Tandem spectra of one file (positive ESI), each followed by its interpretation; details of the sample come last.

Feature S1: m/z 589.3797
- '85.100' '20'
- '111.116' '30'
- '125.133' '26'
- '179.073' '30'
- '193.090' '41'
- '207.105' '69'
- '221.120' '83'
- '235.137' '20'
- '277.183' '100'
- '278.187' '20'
Composition C28H61O8S2+; not identified further. Confidence 0.96. Observed at 4.8 min.

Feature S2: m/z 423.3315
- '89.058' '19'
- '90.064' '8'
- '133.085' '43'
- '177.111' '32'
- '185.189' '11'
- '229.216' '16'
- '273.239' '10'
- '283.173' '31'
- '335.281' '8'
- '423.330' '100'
Likely formula C22H46O7 ([M+H]+, ion C22H47O7+). Likely class: Organooxygen compounds. Confidence 0.95. Observed at 6.0 min.
Candidates for C22H46O7 [M+H]+, with the chance of each: 0.47 CCCCCCCCCCOCCOCCOCCOCCOCCOCCO; 0.04 CC(C)CCCCCCCOCCOCCOCCOCCOCCOCCO; 0.04 CCCCCC(CCC)COCCOCCOCCOCCOCCOCCO; 0.45 something else

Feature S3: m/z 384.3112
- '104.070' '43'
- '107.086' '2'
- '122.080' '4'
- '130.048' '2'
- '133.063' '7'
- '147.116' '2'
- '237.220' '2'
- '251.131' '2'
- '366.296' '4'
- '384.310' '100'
Composition C22H42NO4+; not identified further. Confidence 0.97. Observed at 5.9 min.

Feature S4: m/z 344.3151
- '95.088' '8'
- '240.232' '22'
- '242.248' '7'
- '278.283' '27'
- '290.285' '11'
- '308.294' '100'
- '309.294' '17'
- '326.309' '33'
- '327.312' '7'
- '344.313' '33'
Likely formula C20H41NO3 ([M+H]+, ion C20H42NO3+). Confidence 0.94. Observed at 5.5 min.

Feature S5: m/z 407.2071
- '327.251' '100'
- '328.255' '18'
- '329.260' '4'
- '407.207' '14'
Likely formula C17H36O7S ([M+Na]+, ion C17H36NaO7S+). Likely class: Organic sulfuric acids and derivatives. Confidence 0.94. Observed at 5.5 min.
Candidates for C17H36O7S [M+Na]+, with the chance of each: 0.46 2-[2-(2-undecoxyethoxy)ethoxy]ethyl hydrogen sulfate, CCCCCCCCCCCOCCOCCOCCOS(=O)(=O)O; 0.54 something else

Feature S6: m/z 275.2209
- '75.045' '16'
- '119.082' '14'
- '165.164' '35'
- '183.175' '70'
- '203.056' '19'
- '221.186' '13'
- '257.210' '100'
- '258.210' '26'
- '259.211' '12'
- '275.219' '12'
Lipid MG 12:0 (C15H30O4, [M+H]+); chains and positions are not fixed. Confidence 1.00. Observed at 5.9 min.

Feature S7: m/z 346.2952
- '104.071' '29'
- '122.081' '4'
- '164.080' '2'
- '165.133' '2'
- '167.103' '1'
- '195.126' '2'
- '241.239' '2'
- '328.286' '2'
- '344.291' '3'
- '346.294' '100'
Composition C19H40NO4+; not identified further. Confidence 0.90. Observed at 5.6 min.

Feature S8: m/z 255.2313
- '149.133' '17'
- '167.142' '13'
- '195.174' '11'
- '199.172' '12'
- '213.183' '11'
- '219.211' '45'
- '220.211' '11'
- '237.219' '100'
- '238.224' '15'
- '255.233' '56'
Composition C16H31O2+; not identified further. Confidence 1.00. Observed at 6.0 min.

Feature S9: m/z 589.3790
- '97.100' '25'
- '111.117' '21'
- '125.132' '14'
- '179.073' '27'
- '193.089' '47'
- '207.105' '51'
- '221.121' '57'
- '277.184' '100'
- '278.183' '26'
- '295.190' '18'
Composition C28H61O8S2+; not identified further. Confidence 0.96. Observed at 4.7 min.

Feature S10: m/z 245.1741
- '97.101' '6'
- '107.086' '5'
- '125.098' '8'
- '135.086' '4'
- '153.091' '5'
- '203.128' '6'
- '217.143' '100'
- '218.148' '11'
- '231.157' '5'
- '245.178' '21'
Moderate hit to Diethyl azelate, CCOC(=O)CCCCCCCC(=O)OCC; C13H24O4 as [M+H]+. The formula is firmer than the structure. Class: Lipids and lipid-like molecules > Fatty Acyls. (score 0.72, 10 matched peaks). Observed at 5.7 min.

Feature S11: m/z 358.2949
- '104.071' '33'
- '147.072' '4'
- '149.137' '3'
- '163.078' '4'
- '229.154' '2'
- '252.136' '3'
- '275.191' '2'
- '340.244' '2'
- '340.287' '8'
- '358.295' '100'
Composition C20H40NO4+; not identified further. Confidence 0.98. Observed at 5.6 min.

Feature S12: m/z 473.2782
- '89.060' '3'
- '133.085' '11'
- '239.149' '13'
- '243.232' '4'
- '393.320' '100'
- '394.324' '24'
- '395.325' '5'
Likely formula C21H44O9S ([M+H]+, ion C21H45O9S+). Likely class: Organic sulfuric acids and derivatives. Confidence 0.91. Observed at 5.7 min.
Candidates for C21H44O9S [M+H]+, with the chance of each: 0.20 CCCCCCCCCCCOCCOCCOCCOCCOCCOS(=O)(=O)O (in silico); 0.80 something else

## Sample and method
Source: Homo sapiens
Mass spectrometer: maXis
Preparation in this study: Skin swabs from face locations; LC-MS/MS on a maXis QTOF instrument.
Run details: time: day 1, 4 hours after first use; material: facial skin swab; treatment: Colgate facial cleanser
Study: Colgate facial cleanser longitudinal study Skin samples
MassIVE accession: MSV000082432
